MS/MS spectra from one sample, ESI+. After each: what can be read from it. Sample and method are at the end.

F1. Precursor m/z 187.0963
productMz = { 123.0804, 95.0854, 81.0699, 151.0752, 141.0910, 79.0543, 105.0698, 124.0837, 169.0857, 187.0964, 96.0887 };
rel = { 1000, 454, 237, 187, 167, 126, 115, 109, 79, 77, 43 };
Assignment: Composition C9H15O4+; not identified further. Confidence 1.00. It comes off at 112 s.
Peak assignments: 79.0543 C6H7+ | 81.0699 C6H9+ | 95.0854 C7H11+ (C2H4O4 lost) | 105.0698 C8H9+ (CH6O4 lost) | 141.0910 C8H13O2+ (CH2O2 lost) | 151.0752 C9H11O2+ (2 H2O lost) | 169.0857 C9H13O3+ (H2O lost) | 187.0964 C9H15O4+ (precursor)

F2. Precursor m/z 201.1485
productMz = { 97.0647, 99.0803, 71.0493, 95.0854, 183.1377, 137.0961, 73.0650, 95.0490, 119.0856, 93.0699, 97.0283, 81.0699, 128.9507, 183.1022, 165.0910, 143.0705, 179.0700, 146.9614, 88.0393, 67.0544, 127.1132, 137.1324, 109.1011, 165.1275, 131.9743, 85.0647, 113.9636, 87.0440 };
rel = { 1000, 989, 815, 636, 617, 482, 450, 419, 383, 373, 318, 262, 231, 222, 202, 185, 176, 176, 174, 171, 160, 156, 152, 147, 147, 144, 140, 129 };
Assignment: Composition C11H21O3+; not identified further. Confidence 1.00. It comes off at 110 s.
Peak assignments: 67.0544 C5H7+ | 71.0493 C4H7O+ | 73.0650 C4H9O+ | 81.0699 C6H9+ | 85.0647 C5H9O+ | 87.0440 C4H7O2+ | 93.0699 C7H9+ | 95.0490 C6H7O+ | 95.0854 C7H11+ | 97.0283 C5H5O2+ | 97.0647 C6H9O+ | 99.0803 C6H11O+ | 109.1011 C8H13+ (C3H8O3 lost) | 119.0856 C9H11+ (C2H10O3 lost) | 137.0961 C9H13O+ (C2H8O2 lost) | 137.1324 C10H17+ (CH2O2 + H2O lost) | 143.0705 C7H11O3+ (C4H10 lost) | 165.1275 C11H17O+ (2 H2O lost) | 183.1377 C11H19O2+ (H2O lost)

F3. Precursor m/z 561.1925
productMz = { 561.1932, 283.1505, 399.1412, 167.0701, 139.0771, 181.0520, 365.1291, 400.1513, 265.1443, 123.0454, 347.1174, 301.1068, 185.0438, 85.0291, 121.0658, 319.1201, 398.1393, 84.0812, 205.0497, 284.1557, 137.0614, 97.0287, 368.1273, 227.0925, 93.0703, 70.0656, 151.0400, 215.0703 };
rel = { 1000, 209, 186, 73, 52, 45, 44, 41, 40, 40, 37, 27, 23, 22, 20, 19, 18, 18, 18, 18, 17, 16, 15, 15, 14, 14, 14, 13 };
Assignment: Likely formula C26H34O12 ([M+Na]+, ion C26H34NaO12+). Confidence 0.92. It comes off at 120 s.
Peak assignments: 85.0291 C4H5O2+ | 93.0703 C7H9+ | 97.0287 C5H5O2+ | 121.0658 C8H9O+ | 151.0400 C8H7O3+ | 167.0701 C9H11O3+ | 185.0438 C8H9O5+ | 205.0497 C11H9O4+ | 215.0703 C13H11O3+ | 227.0925 C11H15O5+ | 265.1443 C15H21O4+ | 283.1505 C13H24NaO5+ | 347.1174 C11H23O12+ | 399.1412 C20H24NaO7+ | 561.1932 C26H34NaO12+ (precursor)

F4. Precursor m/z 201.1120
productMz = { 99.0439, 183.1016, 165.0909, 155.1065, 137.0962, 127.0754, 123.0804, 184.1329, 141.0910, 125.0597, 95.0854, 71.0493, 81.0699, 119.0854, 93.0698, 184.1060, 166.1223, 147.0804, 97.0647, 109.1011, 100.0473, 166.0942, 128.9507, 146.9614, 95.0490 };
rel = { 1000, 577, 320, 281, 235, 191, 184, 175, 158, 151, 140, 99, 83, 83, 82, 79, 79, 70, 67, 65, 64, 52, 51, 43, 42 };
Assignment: Composition C10H17O4+; not identified further. Confidence 1.00. It comes off at 81 s.
Peak assignments: 71.0493 C4H7O+ | 81.0699 C6H9+ | 93.0698 C7H9+ | 95.0490 C6H7O+ | 95.0854 C7H11+ | 97.0647 C6H9O+ | 99.0439 C5H7O2+ | 109.1011 C8H13+ (C2H4O4 lost) | 119.0854 C9H11+ (CH6O4 lost) | 125.0597 C7H9O2+ (C3H8O2 lost) | 127.0754 C7H11O2+ (C3H6O2 lost) | 137.0962 C9H13O+ (CH2O2 + H2O lost) | 141.0910 C8H13O2+ (C2H4O2 lost) | 147.0804 C10H11O+ (3 H2O lost) | 155.1065 C9H15O2+ (CH2O2 lost) | 165.0909 C10H13O2+ (2 H2O lost) | 183.1016 C10H15O3+ (H2O lost)

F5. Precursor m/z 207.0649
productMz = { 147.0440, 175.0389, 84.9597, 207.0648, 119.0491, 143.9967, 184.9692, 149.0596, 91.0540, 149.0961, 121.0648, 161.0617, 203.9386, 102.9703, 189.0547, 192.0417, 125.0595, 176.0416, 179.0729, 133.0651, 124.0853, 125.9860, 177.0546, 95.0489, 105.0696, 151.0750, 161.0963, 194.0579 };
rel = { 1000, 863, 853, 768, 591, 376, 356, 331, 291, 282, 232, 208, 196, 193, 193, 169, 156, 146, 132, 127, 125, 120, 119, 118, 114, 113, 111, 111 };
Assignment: Composition C11H11O4+; not identified further. Confidence 0.99. It comes off at 98 s.
Peak assignments: 91.0540 C7H7+ | 95.0489 C6H7O+ | 105.0696 C8H9+ | 119.0491 C8H7O+ (C3H4O3 lost) | 121.0648 C8H9O+ (C3H2O3 lost) | 125.0595 C7H9O2+ (C4H2O2 lost) | 133.0651 C9H9O+ (C2H2O3 lost) | 147.0440 C9H7O2+ (C2H4O2 lost) | 149.0596 C9H9O2+ (C2H2O2 lost) | 151.0750 C9H11O2+ (C2O2 lost) | 175.0389 C10H7O3+ (CH4O lost) | 177.0546 C10H9O3+ (CH2O lost) | 189.0547 C11H9O3+ (H2O lost) | 207.0648 C11H11O4+ (precursor)

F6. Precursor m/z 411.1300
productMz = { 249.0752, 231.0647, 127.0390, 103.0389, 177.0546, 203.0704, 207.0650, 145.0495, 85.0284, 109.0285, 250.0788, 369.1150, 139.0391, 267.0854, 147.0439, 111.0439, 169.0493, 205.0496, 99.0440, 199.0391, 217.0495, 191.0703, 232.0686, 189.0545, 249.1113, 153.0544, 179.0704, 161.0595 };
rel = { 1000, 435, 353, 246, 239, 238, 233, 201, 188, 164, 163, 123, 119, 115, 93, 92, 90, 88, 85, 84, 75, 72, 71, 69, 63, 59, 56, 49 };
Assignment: Composition C19H23O10+; not identified further. Confidence 0.96. It comes off at 96 s.
Peak assignments: 85.0284 C4H5O2+ | 99.0440 C5H7O2+ | 103.0389 C4H7O3+ | 109.0285 C6H5O2+ | 111.0439 C6H7O2+ | 127.0390 C6H7O3+ | 139.0391 C7H7O3+ | 145.0495 C6H9O4+ | 147.0439 C9H7O2+ | 153.0544 C8H9O3+ | 161.0595 C10H9O2+ | 169.0493 C8H9O4+ | 177.0546 C10H9O3+ | 179.0704 C10H11O3+ | 189.0545 C11H9O3+ | 191.0703 C11H11O3+ | 199.0391 C12H7O3+ | 203.0704 C12H11O3+ | 205.0496 C11H9O4+ | 207.0650 C11H11O4+ | 217.0495 C12H9O4+ | 231.0647 C13H11O4+ | 249.0752 C13H13O5+ | 249.1113 C14H17O4+ | 267.0854 C13H15O6+ | 369.1150 C17H21O9+ (C2H2O lost)

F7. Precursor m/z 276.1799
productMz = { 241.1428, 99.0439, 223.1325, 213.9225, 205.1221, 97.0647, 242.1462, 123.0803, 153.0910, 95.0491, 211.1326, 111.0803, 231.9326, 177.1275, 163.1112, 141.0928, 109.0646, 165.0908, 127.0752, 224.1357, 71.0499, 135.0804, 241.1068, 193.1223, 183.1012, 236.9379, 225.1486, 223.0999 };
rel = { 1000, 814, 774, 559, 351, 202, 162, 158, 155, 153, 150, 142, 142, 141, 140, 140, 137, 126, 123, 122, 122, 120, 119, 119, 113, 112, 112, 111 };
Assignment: Likely formula C13H22O5 ([M+NH4]+, ion C13H26NO5+). Confidence 0.94. It comes off at 119 s.
Peak assignments: 71.0499 C4H7O+ | 95.0491 C6H7O+ | 97.0647 C6H9O+ | 99.0439 C5H7O2+ | 109.0646 C7H9O+ | 111.0803 C7H11O+ | 127.0752 C7H11O2+ | 135.0804 C9H11O+ | 163.1112 C11H15O+ | 165.0908 C10H13O2+ | 177.1275 C12H17O+ (CH9NO4 lost) | 183.1012 C10H15O3+ (C3H11NO2 lost) | 193.1223 C12H17O2+ (CH9NO3 lost) | 205.1221 C13H17O2+ (H9NO3 lost) | 211.1326 C12H19O3+ (CH7NO2 lost) | 223.1325 C13H19O3+ (2 H2O + NH3 lost) | 241.1428 C13H21O4+ (H2O + NH3 lost)

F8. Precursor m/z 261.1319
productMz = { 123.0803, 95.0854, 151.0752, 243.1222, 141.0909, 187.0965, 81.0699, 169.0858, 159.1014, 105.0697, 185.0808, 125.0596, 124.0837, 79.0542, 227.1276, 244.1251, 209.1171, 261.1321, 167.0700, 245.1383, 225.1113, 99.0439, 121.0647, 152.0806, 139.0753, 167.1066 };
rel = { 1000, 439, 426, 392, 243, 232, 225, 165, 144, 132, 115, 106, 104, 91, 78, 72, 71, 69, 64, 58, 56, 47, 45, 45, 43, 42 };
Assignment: Ion formula probably C12H21O6+. Another ion of the same compound would help confirm this. Confidence 0.66. It comes off at 115 s.
Peak assignments: 79.0542 C6H7+ | 81.0699 C6H9+ | 95.0854 C7H11+ | 99.0439 C5H7O2+ | 105.0697 C8H9+ | 121.0647 C8H9O+ | 125.0596 C7H9O2+ | 139.0753 C8H11O2+ | 141.0909 C8H13O2+ | 151.0752 C9H11O2+ | 159.1014 C8H15O3+ | 167.0700 C9H11O3+ (C3H10O3 lost) | 167.1066 C10H15O2+ (C2H6O4 lost) | 169.0858 C9H13O3+ (C3H8O3 lost) | 185.0808 C9H13O4+ (C3H8O2 lost) | 187.0965 C9H15O4+ (C3H6O2 lost) | 225.1113 C12H17O4+ (2 H2O lost) | 243.1222 C12H19O5+ (H2O lost) | 261.1321 C12H21O6+ (precursor)

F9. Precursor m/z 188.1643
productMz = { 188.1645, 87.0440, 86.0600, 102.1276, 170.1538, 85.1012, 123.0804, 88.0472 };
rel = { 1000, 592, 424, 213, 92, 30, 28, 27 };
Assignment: Likely formula C10H21NO2 ([M+H]+, ion C10H22NO2+). Likely class: Carboxylic acids and derivatives. Confidence 0.98. It comes off at 104 s.
Possible structures for C10H21NO2 [M+H]+ (probability): 4-(hexylamino)butanoic acid, CCCCCCNCCCC(=O)O, p=0.48 | not listed, p=0.52
Peak assignments: 85.1012 C6H13+ | 86.0600 C4H8NO+ | 87.0440 C4H7O2+ | 102.1276 C6H16N+ (C4H6O2 lost) | 170.1538 C10H20NO+ (H2O lost) | 188.1645 C10H22NO2+ (precursor)

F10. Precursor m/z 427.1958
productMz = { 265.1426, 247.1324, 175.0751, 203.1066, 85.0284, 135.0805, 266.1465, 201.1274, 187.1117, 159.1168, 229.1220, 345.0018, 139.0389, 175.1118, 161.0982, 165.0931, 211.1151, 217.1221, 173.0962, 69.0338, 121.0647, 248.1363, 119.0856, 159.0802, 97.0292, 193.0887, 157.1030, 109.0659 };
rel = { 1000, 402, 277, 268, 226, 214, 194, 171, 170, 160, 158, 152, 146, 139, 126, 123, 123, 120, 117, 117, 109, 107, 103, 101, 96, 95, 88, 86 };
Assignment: Likely formula C21H30O9 ([M+H]+, ion C21H31O9+). Confidence 0.95. It comes off at 82 s.
Peak assignments: 69.0338 C4H5O+ | 85.0284 C4H5O2+ | 97.0292 C5H5O2+ | 109.0659 C7H9O+ | 119.0856 C9H11+ | 121.0647 C8H9O+ | 135.0805 C9H11O+ | 139.0389 C7H7O3+ | 159.0802 C11H11O+ | 159.1168 C12H15+ | 173.0962 C12H13O+ | 175.0751 C11H11O2+ | 175.1118 C12H15O+ | 187.1117 C13H15O+ | 201.1274 C14H17O+ | 203.1066 C13H15O2+ | 217.1221 C14H17O2+ | 229.1220 C15H17O2+ | 247.1324 C15H19O3+ | 265.1426 C15H21O4+

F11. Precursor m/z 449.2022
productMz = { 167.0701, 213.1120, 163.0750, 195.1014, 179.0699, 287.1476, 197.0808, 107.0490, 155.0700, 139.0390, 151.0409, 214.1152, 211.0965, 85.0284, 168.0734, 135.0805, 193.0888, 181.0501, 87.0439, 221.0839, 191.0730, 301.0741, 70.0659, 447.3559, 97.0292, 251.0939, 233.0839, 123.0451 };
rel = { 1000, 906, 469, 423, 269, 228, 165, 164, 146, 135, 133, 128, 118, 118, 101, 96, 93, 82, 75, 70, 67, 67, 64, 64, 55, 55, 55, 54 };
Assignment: Likely formula C20H32O11 ([M+H]+, ion C20H33O11+). Confidence 0.96. It comes off at 118 s.
Possible structures for C20H32O11 [M+H]+ (probability): COc1cc(CCCO)cc(OC)c1OC(CO)COC1OC(CO)C(O)C(O)C1O (in silico), p=0.08 | COc1cc(OC(CO)COC2OC(CO)C(O)C(O)C2O)c(OC)cc1CCCO, p=0.04 | not listed, p=0.88
Peak assignments: 85.0284 C4H5O2+ | 87.0439 C4H7O2+ | 97.0292 C5H5O2+ | 107.0490 C7H7O+ | 123.0451 C7H7O2+ | 135.0805 C9H11O+ | 139.0390 C7H7O3+ | 155.0700 C8H11O3+ | 163.0750 C10H11O2+ | 167.0701 C9H11O3+ | 179.0699 C10H11O3+ | 181.0501 C9H9O4+ | 195.1014 C11H15O3+ | 197.0808 C10H13O4+ | 211.0965 C11H15O4+ | 213.1120 C11H17O4+ | 287.1476 C14H23O6+ | 301.0741 C9H17O11+

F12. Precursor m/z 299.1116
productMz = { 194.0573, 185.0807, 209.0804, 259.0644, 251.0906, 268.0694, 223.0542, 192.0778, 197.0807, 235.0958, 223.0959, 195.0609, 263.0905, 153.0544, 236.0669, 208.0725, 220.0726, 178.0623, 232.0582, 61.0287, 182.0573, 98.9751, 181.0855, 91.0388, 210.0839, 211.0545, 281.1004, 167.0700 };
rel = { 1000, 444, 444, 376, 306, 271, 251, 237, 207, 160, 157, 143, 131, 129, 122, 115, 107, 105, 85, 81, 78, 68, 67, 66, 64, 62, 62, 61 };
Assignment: Composition C14H19O7+; not identified further. Confidence 0.98. It comes off at 101 s.
Peak assignments: 61.0287 C2H5O2+ | 91.0388 C3H7O3+ | 153.0544 C8H9O3+ | 167.0700 C9H11O3+ | 181.0855 C10H13O3+ | 185.0807 C9H13O4+ | 197.0807 C10H13O4+ | 209.0804 C11H13O4+ (C3H6O3 lost) | 223.0959 C12H15O4+ (C2H4O3 lost) | 235.0958 C13H15O4+ (CH2O2 + H2O lost) | 251.0906 C13H15O5+ (CH4O2 lost) | 263.0905 C14H15O5+ (2 H2O lost) | 281.1004 C14H17O6+ (H2O lost)

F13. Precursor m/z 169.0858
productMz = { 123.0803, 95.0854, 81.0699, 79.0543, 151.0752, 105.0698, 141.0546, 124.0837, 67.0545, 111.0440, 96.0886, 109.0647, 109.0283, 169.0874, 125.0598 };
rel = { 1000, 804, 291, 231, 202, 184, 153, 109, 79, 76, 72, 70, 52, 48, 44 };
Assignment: Composition C9H13O3+; not identified further. Confidence 1.00. May be an in-source fragment of F8. It comes off at 113 s.
Peak assignments: 67.0545 C5H7+ | 79.0543 C6H7+ (C3H6O3 lost) | 81.0699 C6H9+ (C3H4O3 lost) | 95.0854 C7H11+ (C2H2O3 lost) | 105.0698 C8H9+ (CH2O2 + H2O lost) | 109.0283 C6H5O2+ (C3H8O lost) | 109.0647 C7H9O+ (C2H4O2 lost) | 111.0440 C6H7O2+ (C3H6O lost) | 125.0598 C7H9O2+ (C2H4O lost) | 141.0546 C7H9O3+ (C2H4 lost) | 151.0752 C9H11O2+ (H2O lost) | 169.0874 C9H13O3+ (precursor)

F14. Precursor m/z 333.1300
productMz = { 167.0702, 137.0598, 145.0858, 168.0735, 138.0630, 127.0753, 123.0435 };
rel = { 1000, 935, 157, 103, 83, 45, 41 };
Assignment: Composition C18H21O6+; not identified further. Confidence 1.00. It comes off at 89 s.
Peak assignments: 123.0435 C7H7O2+ | 127.0753 C7H11O2+ | 137.0598 C8H9O2+ | 145.0858 C7H13O3+ | 167.0702 C9H11O3+

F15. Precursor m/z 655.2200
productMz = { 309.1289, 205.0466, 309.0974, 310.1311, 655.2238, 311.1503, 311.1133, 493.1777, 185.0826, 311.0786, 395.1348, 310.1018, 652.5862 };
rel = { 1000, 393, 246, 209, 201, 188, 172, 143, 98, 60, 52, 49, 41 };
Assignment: Likely formula C14H20O8 ([2M+Na]+, ion C28H40NaO16+). Another ion of the same compound would help confirm this. Confidence 0.92. It comes off at 93 s.
Peak assignments: 205.0466 C9H10NaO4+ | 309.0974 C15H17O7+ | 311.1133 C15H19O7+ | 311.1503 C16H23O6+ | 395.1348 C19H23O9+ | 493.1777 C17H33O16+ | 655.2238 C28H40NaO16+ (precursor)

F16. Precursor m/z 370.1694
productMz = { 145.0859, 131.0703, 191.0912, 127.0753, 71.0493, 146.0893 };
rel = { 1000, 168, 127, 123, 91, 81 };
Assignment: Likely formula C14H24O10 ([M+NH4]+, ion C14H28NO10+). Likely class: Fatty Acyls. Confidence 0.98. It comes off at 102 s.
Peak assignments: 71.0493 C4H7O+ | 127.0753 C7H11O2+ | 131.0703 C6H11O3+ | 145.0859 C7H13O3+ | 191.0912 C8H15O5+

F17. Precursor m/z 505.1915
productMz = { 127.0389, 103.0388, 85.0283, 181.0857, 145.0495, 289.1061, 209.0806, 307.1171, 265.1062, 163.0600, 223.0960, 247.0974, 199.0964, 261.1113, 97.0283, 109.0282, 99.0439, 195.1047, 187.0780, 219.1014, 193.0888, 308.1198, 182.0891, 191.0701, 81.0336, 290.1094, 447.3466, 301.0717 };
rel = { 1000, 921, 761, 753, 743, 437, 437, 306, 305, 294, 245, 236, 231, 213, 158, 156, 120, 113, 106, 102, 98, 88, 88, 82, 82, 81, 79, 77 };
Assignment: Likely formula C22H32O13 ([M+H]+, ion C22H33O13+). Confidence 0.91. It comes off at 114 s.
Peak assignments: 81.0336 C5H5O+ | 85.0283 C4H5O2+ | 97.0283 C5H5O2+ | 99.0439 C5H7O2+ | 103.0388 C4H7O3+ | 109.0282 C6H5O2+ | 127.0389 C6H7O3+ | 145.0495 C6H9O4+ | 163.0600 C6H11O5+ | 181.0857 C10H13O3+ | 191.0701 C11H11O3+ | 199.0964 C10H15O4+ | 209.0806 C11H13O4+ | 219.1014 C13H15O3+ | 223.0960 C12H15O4+ | 247.0974 C14H15O4+ | 261.1113 C15H17O4+ | 265.1062 C14H17O5+ | 307.1171 C16H19O6+

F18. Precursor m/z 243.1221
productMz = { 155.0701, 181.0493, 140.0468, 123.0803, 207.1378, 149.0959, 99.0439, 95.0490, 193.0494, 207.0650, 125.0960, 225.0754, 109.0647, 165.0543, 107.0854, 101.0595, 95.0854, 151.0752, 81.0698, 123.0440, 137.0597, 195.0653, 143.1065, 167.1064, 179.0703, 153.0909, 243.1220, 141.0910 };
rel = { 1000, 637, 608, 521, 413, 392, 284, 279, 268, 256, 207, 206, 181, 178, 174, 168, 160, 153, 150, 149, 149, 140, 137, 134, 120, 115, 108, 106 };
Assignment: Composition C12H19O5+; not identified further. Confidence 0.99. It comes off at 116 s.
Peak assignments: 81.0698 C6H9+ | 95.0490 C6H7O+ | 95.0854 C7H11+ | 99.0439 C5H7O2+ | 101.0595 C5H9O2+ | 107.0854 C8H11+ | 109.0647 C7H9O+ | 123.0440 C7H7O2+ | 137.0597 C8H9O2+ | 141.0910 C8H13O2+ | 143.1065 C8H15O2+ | 149.0959 C10H13O+ (C2H6O4 lost) | 151.0752 C9H11O2+ (C3H8O3 lost) | 153.0909 C9H13O2+ (C3H6O3 lost) | 155.0701 C8H11O3+ (C4H8O2 lost) | 165.0543 C9H9O3+ (C3H10O2 lost) | 167.1064 C10H15O2+ (C2H4O3 lost) | 179.0703 C10H11O3+ (C2H8O2 lost) | 181.0493 C9H9O4+ (C3H10O lost) | 195.0653 C10H11O4+ (C2H8O lost) | 243.1220 C12H19O5+ (precursor)

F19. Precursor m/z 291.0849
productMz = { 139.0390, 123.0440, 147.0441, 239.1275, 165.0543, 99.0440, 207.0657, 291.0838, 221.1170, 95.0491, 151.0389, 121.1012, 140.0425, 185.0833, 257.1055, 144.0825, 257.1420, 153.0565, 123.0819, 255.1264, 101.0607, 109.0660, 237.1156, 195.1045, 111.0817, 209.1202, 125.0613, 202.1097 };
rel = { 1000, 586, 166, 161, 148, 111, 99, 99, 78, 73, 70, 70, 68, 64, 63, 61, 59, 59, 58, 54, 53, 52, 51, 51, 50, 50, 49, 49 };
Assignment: Composition C15H15O6+; not identified further. Likely class: Flavonoids. Confidence 1.00. It comes off at 93 s.
Peak assignments: 95.0491 C6H7O+ | 99.0440 C5H7O2+ | 101.0607 C5H9O2+ | 109.0660 C7H9O+ | 111.0817 C7H11O+ | 123.0440 C7H7O2+ | 139.0390 C7H7O3+ | 147.0441 C9H7O2+ | 151.0389 C8H7O3+ | 165.0543 C9H9O3+ | 207.0657 C11H11O4+ (C4H4O2 lost) | 291.0838 C15H15O6+ (precursor)

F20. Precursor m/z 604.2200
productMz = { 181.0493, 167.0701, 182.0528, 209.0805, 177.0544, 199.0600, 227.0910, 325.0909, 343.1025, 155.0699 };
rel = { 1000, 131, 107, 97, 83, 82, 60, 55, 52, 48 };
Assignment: Likely formula C26H34O15 ([M+NH4]+, ion C26H38NO15+). Likely class: Tannins. Confidence 1.00. It comes off at 117 s.
Possible structures for C26H34O15 [M+NH4]+ (probability): COc1cc(C(=O)OCC2OC(OC(CO)C(O)c3cc(OC)c(O)c(OC)c3)C(O)C(O)C2O)cc(OC)c1O, p=0.45 | COc1cc(C(=O)OCC2OC(Oc3c(OC)cc(C(O)C(O)CO)cc3OC)C(O)C(O)C2O)cc(OC)c1O (in silico), p=0.10 | not listed, p=0.45
Peak assignments: 155.0699 C8H11O3+ | 167.0701 C9H11O3+ | 177.0544 C10H9O3+ | 181.0493 C9H9O4+ | 199.0600 C9H11O5+ | 209.0805 C11H13O4+ | 227.0910 C11H15O5+ | 325.0909 C15H17O8+ | 343.1025 C15H19O9+

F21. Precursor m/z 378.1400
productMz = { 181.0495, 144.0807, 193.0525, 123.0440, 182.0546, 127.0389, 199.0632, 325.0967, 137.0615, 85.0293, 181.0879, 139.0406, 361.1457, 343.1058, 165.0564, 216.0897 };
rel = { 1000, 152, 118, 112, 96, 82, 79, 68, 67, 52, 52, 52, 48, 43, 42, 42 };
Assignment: Likely formula C15H20O10 ([M+NH4]+, ion C15H24NO10+). Confidence 0.95. It comes off at 84 s.
Possible structures for C15H20O10 [M+NH4]+ (probability): COc1cc(C(=O)OCC2OC(O)C(O)C(O)C2O)cc(OC)c1O, p=0.13 | not listed, p=0.87
Peak assignments: 85.0293 C4H5O2+ | 123.0440 C7H7O2+ | 127.0389 C6H7O3+ | 181.0495 C9H9O4+

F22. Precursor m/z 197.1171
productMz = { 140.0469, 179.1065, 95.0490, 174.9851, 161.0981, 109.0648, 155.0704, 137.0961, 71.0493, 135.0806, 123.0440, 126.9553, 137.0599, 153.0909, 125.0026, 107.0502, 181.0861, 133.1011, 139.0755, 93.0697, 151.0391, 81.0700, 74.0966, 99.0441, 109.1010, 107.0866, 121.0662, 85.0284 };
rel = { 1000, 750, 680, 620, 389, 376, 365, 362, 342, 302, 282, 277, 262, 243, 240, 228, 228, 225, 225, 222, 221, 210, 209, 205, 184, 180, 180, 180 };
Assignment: Composition C11H17O3+; not identified further. Confidence 1.00. It comes off at 89 s.
Peak assignments: 71.0493 C4H7O+ | 81.0700 C6H9+ | 85.0284 C4H5O2+ | 93.0697 C7H9+ | 95.0490 C6H7O+ | 99.0441 C5H7O2+ (C6H10O lost) | 107.0502 C7H7O+ (C4H10O2 lost) | 107.0866 C8H11+ (C3H6O3 lost) | 109.0648 C7H9O+ (C4H8O2 lost) | 109.1010 C8H13+ (C3H4O3 lost) | 123.0440 C7H7O2+ (C4H10O lost) | 133.1011 C10H13+ (CH2O2 + H2O lost) | 135.0806 C9H11O+ (C2H6O2 lost) | 137.0599 C8H9O2+ (C3H8O lost) | 137.0961 C9H13O+ (C2H4O2 lost) | 139.0755 C8H11O2+ (C3H6O lost) | 153.0909 C9H13O2+ (C2H4O lost) | 155.0704 C8H11O3+ (C3H6 lost) | 179.1065 C11H15O2+ (H2O lost) | 181.0861 C10H13O3+ (CH4 lost)

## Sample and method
Organism: Homo sapiens
Instrument: Q Exactive
Preparation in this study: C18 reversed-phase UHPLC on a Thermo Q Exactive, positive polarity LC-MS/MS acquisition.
Method: C18 RP-UHPLC, positive mode, Q Exactive
Material: feces
Project: ONR HumanStudy
Repository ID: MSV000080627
